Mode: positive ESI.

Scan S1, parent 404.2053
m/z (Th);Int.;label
387.1807;100;C22H27O6+ loss of NH3
105.0714;74;
121.0661;60;C8H9O+
404.2076;39;C22H30NO6+ (precursor)
267.1243;34;C14H19O5+ loss of C8H11NO
147.0660;13;C6H11O4+
129.0555;10;C6H9O3+
281.1028;8;C14H17O6+ loss of C8H13N
369.1706;8;C22H25O5+ loss of H2O + NH3
93.0720;8;
69.0361;7;
119.0503;4;
111.0455;4;
85.0305;2;
263.0925;2;
83.0511;2;
Ion C22H30NO6+, likely [M+NH4]+ of C22H26O6; structure open. RT = 0.5 min.
Possible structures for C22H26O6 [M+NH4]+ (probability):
Cc1ccc(C2OC3COC(c4ccc(C)cc4)OC3C(C(O)CO)O2)cc1 0.47
Cc1cccc(C2OC3COC(c4cccc(C)c4)OC3C(C(O)CO)O2)c1 0.06
Cc1ccccc1C1OC2COC(c3ccccc3C)OC2C(C(O)CO)O1 0.05
Cc1ccc(C2OCC(C3OC(c4ccc(C)cc4)OC3C(O)CO)O2)cc1 0.04
something else 0.38

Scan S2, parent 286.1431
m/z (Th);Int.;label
286.1442;100;C17H20NO3+ (precursor)
201.0549;81;C12H9O3+ loss of C5H11N
115.0548;17;C9H7+ loss of C8H13NO3
135.0444;17;C8H7O2+ loss of C9H13NO
143.0493;14;C10H7O+ loss of C7H13NO2
171.0440;12;C11H7O2+ loss of C6H13NO
173.0600;5;C11H9O2+ loss of C6H11NO
159.0446;3;C10H7O2+ loss of C7H13NO
209.1176;3;
151.1003;2;
Level 2: Piperine | C17H19NO3 | [M+H]+ | C(=CC=Cc1ccc2c(c1)OCO2)C(=O)N1CCCCC1. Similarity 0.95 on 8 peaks. RT = 0.6 min

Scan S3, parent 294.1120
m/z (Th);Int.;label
294.1125;100;C18H16NO3+ (precursor)
276.1021;87;C18H14NO2+ loss of H2O
234.0916;34;C16H12NO+ loss of C2H4O2
103.0551;30;C8H7+ loss of C10H9NO3
206.0962;18;C15H12N+ loss of C3H4O3
117.0700;4;C9H9+ loss of C9H7NO3
115.0542;2;
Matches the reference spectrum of oxaprozin. Formula C18H15NO3, ion [M+H]+, structure C(Cc1nc(-c2ccccc2)c(-c2ccccc2)o1)C(=O)O. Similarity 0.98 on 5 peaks. RT = 0.6 min

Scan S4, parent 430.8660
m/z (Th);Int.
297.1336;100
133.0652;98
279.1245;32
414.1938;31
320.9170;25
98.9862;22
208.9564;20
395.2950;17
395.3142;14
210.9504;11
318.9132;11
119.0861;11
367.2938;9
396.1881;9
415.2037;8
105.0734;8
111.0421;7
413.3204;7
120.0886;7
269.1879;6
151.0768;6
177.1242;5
Unassigned. RT = 0.6 min

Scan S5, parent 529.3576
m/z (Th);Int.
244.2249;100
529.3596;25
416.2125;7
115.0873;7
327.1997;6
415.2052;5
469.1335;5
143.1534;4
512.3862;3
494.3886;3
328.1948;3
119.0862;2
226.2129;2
Unassigned. RT = 0.6 min

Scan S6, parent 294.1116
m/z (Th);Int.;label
294.1142;100;C18H16NO3+ (precursor)
276.1029;57;C18H14NO2+ loss of H2O
103.0553;24;C8H7+ loss of C10H9NO3
234.0911;22;C16H12NO+ loss of C2H4O2
206.0966;10;C15H12N+ loss of C3H4O3
221.1173;4;
161.0969;3;
117.0719;3;
203.1081;2;
277.1825;1;
115.0557;1;
277.2373;1;
[M+H]+ of oxaprozin (C18H15NO3); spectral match. O=C(O)CCc1nc(-c2ccccc2)c(-c2ccccc2)o1. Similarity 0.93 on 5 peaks. RT = 0.9 min

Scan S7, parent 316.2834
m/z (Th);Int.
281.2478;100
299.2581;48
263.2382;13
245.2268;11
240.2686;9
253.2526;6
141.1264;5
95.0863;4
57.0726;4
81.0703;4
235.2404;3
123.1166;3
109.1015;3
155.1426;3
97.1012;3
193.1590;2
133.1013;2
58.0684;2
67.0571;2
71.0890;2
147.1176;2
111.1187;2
No confident match or formula. RT = 1.0 min

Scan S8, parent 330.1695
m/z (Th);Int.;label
149.0234;100;C8H5O3+ loss of C11H19NO
91.0552;64;C7H7+
313.1436;64;C19H21O4+ loss of NH3
205.0858;34;C12H13O3+ loss of C7H11NO
239.0696;6;
330.1712;5;C19H24NO4+ (precursor)
272.2592;2;
Benzyl butyl phthalate, CCCCOC(=O)c1ccccc1C(=O)OCc1ccccc1 or a close isomer (C19H20O4, [M+NH4]+). Class: Benzene and substituted derivatives. RT = 1.1 min.
Possible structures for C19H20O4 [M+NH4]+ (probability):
Benzyl butyl phthalate, CCCCOC(=O)c1ccccc1C(=O)OCc1ccccc1 0.99
something else 0.01

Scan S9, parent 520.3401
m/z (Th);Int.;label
520.3378;100;C26H51NO7P+ (precursor)
184.0725;61;C5H15NO4P+
502.3287;48;C26H49NO6P+ loss of H2O
104.1075;17;C5H14NO+
124.9998;6;C2H6O4P+
337.2736;5;C21H37O3+ loss of C5H14NO4P
86.0975;4;C5H12N+
518.6822;3;
258.1100;3;C8H21NO6P+
443.2542;3;C23H40O6P+ loss of C3H11NO
166.0622;2;
Fragments are those of a lysophosphatidylcholine. Mass fits LPC 18:2, C26H50NO7P, as [M+H]+. RT = 1.3 min

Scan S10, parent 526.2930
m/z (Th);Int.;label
526.2918;100;C27H45NO7P+ (precursor)
385.2735;29;C25H37O3+ loss of C2H8NO4P
508.2818;13;C27H43NO6P+ loss of H2O
467.2723;6;
354.2767;3;
465.2474;1;
483.2439;1;
311.2443;1;
423.2479;1;
62.0635;1;
145.0996;1;
131.0842;1;
129.0688;1;
Level 3: LPE 22:6 | C27H44NO7P | [M+H]+. RT = 1.3 min

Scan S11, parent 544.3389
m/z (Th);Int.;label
544.3376;100;C28H51NO7P+ (precursor)
184.0735;33;C5H15NO4P+
526.3293;17;C28H49NO6P+ loss of H2O
104.1083;8;
485.2553;4;
125.0001;2;C2H6O4P+
86.0985;1;
542.6052;1;
258.1100;1;
166.0623;1;
527.3021;1;
Lipid: LPC 20:4 (C28H50NO7P, [M+H]+). RT = 1.4 min

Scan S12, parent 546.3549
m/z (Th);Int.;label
546.3570;100;C28H53NO7P+ (precursor)
184.0739;29;C5H15NO4P+
528.3458;11;C28H51NO6P+ loss of H2O
104.1081;5;C5H14NO+
529.3725;4;
125.0007;1;C2H6O4P+
403.2334;1;
86.0984;1;
258.1133;1;
363.2905;1;
291.2318;1;
LPC 20:3, C28H52NO7P, [M+H]+; lysophosphatidylcholine by its class-specific fragments. RT = 1.4 min

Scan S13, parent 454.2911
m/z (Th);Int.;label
454.2929;100;C21H45NO7P+ (precursor)
313.2734;73;C19H37O3+ loss of C2H8NO4P
436.2811;19;C21H43NO6P+ loss of H2O
393.2408;4;C19H38O6P+ loss of C2H7NO
282.2764;3;
413.2738;2;
155.0089;2;
[M+H]+ of LPE 16:0, C21H44NO7P (rule-based lipid annotation). RT = 1.6 min

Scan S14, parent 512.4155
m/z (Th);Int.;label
512.4153;100;C26H58NO8+ (precursor)
327.2016;67;C14H31O8+ loss of C12H27N
133.0859;18;C6H13O3+
495.3903;17;C26H55O8+ loss of NH3
177.1120;9;C8H17O4+
89.0608;9;C4H9O2+
283.1764;3;C12H27O7+
221.1383;2;
239.1477;2;
Ion C26H58NO8+, likely [M+NH4]+ of C26H54O8; structure open. RT = 1.6 min.
Possible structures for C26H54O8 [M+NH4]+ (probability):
Dodecylheptaglycol, CCCCCCCCCCCCOCCOCCOCCOCCOCCOCCOCCO 0.18
CCCCCCCCCCC(C)OCCOCCOCCOCCOCCOCCOCCO (in silico) 0.07
CCCCCCCC(CCCC)OCCOCCOCCOCCOCCOCCOCCO 0.06
something else 0.69

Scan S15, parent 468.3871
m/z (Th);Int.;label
468.3897;100;C24H54NO7+ (precursor)
283.1759;90;C12H27O7+ loss of C12H27N
451.3631;34;C24H51O7+ loss of NH3
133.0863;21;
89.0613;13;
177.1122;12;
239.1497;3;
195.1235;3;
Ion C24H54NO7+, likely [M+NH4]+ of C24H50O7; structure open. RT = 1.6 min.
Possible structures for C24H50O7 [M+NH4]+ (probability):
Hexaethylene glycol monododecyl ether, CCCCCCCCCCCCOCCOCCOCCOCCOCCOCCO 0.45
CCCCCCCCCCC(C)OCCOCCOCCOCCOCCOCCO (in silico) 0.04
CCCCCCCC(CCCC)OCCOCCOCCOCCOCCOCCO 0.03
something else 0.48

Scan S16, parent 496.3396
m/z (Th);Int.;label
496.3387;100;C24H51NO7P+ (precursor)
184.0733;35;C5H15NO4P+
478.3290;16;C24H49NO6P+ loss of H2O
104.1080;8;C5H14NO+
313.2738;2;C19H37O3+ loss of C5H14NO4P
125.0001;2;C2H6O4P+
86.0979;2;
258.1096;1;
494.7612;1;
419.2538;1;
Lipid: LPC 16:0 (C24H50NO7P, [M+H]+). RT = 1.7 min

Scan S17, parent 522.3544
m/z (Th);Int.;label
522.3539;100;C26H53NO7P+ (precursor)
184.0733;42;C5H15NO4P+
504.3452;26;C26H51NO6P+ loss of H2O
104.1082;11;C5H14NO+
339.2886;3;C21H39O3+ loss of C5H14NO4P
124.9998;3;C2H6O4P+
86.0979;2;
520.6942;2;
258.1096;2;
445.2711;1;
166.0628;1;
lysophosphatidylcholine; LPC 18:1; C26H52NO7P; [M+H]+. RT = 1.8 min

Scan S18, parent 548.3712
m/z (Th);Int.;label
548.3679;100;C28H55NO7P+ (precursor)
531.2736;30;
184.0734;13;C5H15NO4P+
489.2372;11;
119.0859;8;C9H11+
530.3596;7;C28H53NO6P+ loss of H2O
104.1077;5;C5H14NO+
397.2032;3;
263.1266;3;C15H19O4+
133.0650;2;C9H9O+
411.1796;1;
488.2036;1;
307.1173;1;
407.3213;1;
258.1029;1;
86.0964;1;
[M+H]+ of LPC 20:2, C28H54NO7P (rule-based lipid annotation). RT = 1.9 min

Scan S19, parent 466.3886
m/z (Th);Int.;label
403.3568;100;C27H47O2+ loss of CH5NO2
431.3510;80;C28H47O3+ loss of H2O + NH3
413.3413;67;C28H45O2+ loss of 2 H2O + NH3
449.3605;58;C28H49O4+ loss of NH3
466.3910;37;C28H52NO4+ (precursor)
389.3421;21;C26H45O2+ loss of C2H7NO2
236.1499;15;
235.1477;13;C18H19+
332.1463;8;
279.2352;8;
237.1622;7;
333.2796;6;C22H37O2+ loss of C6H15NO2
395.3298;6;C28H43O+ loss of H9NO3
319.2009;5;
305.2452;5;
387.3326;5;
319.2677;5;
238.1653;4;
131.0825;4;
367.3316;4;
332.1631;4;
215.1771;3;
Composition C28H52NO4+; not identified further. RT = 1.9 min

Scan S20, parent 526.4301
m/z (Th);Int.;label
526.4306;100;C27H60NO8+ (precursor)
327.2018;80;C14H31O8+ loss of C13H29N
133.0863;24;
509.4059;20;C27H57O8+ loss of NH3
177.1120;12;
89.0613;11;
283.1754;4;C12H27O7+
221.1387;4;
509.1850;3;
239.1478;3;
Ion C27H60NO8+, likely [M+NH4]+ of C27H56O8; structure open. RT = 1.9 min

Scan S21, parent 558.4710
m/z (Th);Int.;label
281.2483;100;C18H33O2+
523.4347;87;C32H59O5+ loss of H2O + NH3
317.2688;66;C18H37O4+
558.4704;60;C32H64NO6+ (precursor)
505.4272;46;C32H57O4+ loss of 2 H2O + NH3
541.4482;41;C32H61O6+ loss of NH3
261.2049;26;C14H29O4+
263.2384;25;C18H31O+
299.2562;25;
225.1839;22;C14H25O2+
207.1732;15;C14H23O+
245.2261;14;C18H29+
417.3027;12;
243.1968;10;C14H27O3+
540.3162;8;
487.4119;7;C32H55O3+ loss of H9NO3
499.2782;7;
189.1633;6;C14H21+
161.1329;4;C12H17+
473.2740;4;
377.3737;4;
459.4153;4;
Tentative composition C32H64NO6+. RT = 1.9 min

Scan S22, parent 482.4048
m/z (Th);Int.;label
283.1753;100;C12H27O7+ loss of C13H29N
482.4040;86;C25H56NO7+ (precursor)
465.3782;41;C25H53O7+ loss of NH3
133.0863;30;
89.0614;18;
177.1120;18;
239.1490;5;C10H23O6+
195.1222;5;C8H19O5+
221.1389;2;
Ion C25H56NO7+, likely [M+NH4]+ of C25H52O7; structure open. RT = 2.0 min.
Possible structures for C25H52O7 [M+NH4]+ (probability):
CCCCCCCCCCCCCOCCOCCOCCOCCOCCOCCO 0.22
CCCCCCCCCCCC(C)OCCOCCOCCOCCOCCOCCO (in silico) 0.10
something else 0.68

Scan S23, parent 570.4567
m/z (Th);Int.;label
570.4576;100;C29H64NO9+ (precursor)
371.2286;28;C16H35O9+ loss of C13H29N
553.4293;13;C29H61O9+ loss of NH3
133.0865;7;C6H13O3+
177.1129;5;C8H17O4+
89.0607;4;C4H9O2+
327.2016;1;C14H31O8+
221.1411;1;
283.1752;1;
568.6458;1;
315.2906;1;
265.1659;1;
Ion C29H64NO9+, likely [M+NH4]+ of C29H60O9; structure open. RT = 2.0 min.
Possible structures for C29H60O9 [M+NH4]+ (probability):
CCCCCCCCCCCC(C)OCCOCCOCCOCCOCCOCCOCCOCCO 0.23
CCCCCCCCCCCCCOCCOCCOCCOCCOCCOCCOCCOCCO 0.06
CCCCCCC(CCCCCC)OCCOCCOCCOCCOCCOCCOCCOCCO (in silico) 0.03
something else 0.68

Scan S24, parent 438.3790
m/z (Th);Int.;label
239.1489;100;C10H23O6+ loss of C13H29N
438.3771;65;C23H52NO6+ (precursor)
421.3525;52;C23H49O6+ loss of NH3
133.0860;30;
89.0608;18;
177.1122;9;
195.1231;5;C8H19O5+
151.0963;4;C6H15O4+
Ion C23H52NO6+, likely [M+NH4]+ of C23H48O6; structure open. RT = 2.1 min.
Possible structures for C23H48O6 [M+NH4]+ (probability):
2-[2-[2-[2-(2-tridecoxyethoxy)ethoxy]ethoxy]ethoxy]ethanol, CCCCCCCCCCCCCOCCOCCOCCOCCOCCO 0.20
CCCCCCCCCCCC(C)OCCOCCOCCOCCOCCO (in silico) 0.08
CC(C)CC(C)CCCC(C)CCOCCOCCOCCOCCOCCO 0.03
something else 0.69

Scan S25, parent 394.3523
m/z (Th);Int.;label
195.1230;100;C8H19O5+ loss of C13H29N
377.3276;64;C21H45O5+ loss of NH3
394.3540;44;C21H48NO5+ (precursor)
133.0862;22;
89.0611;18;
177.1115;7;
151.0970;4;C6H15O4+
Ion C21H48NO5+, likely [M+NH4]+ of C21H44O5; structure open. RT = 2.1 min.
Possible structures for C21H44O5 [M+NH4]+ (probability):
2-[2-[2-(2-tridecoxyethoxy)ethoxy]ethoxy]ethanol, CCCCCCCCCCCCCOCCOCCOCCOCCO 0.26
2-[2-[2-[2-(11-methyldodecoxy)ethoxy]ethoxy]ethoxy]ethanol, CC(C)CCCCCCCCCCOCCOCCOCCOCCO 0.03
something else 0.71

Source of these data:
Organism or sample type: Homo sapiens
Material: plasma
Treatment: peak exercise
Clinical group: scleroderma with PAH
Method: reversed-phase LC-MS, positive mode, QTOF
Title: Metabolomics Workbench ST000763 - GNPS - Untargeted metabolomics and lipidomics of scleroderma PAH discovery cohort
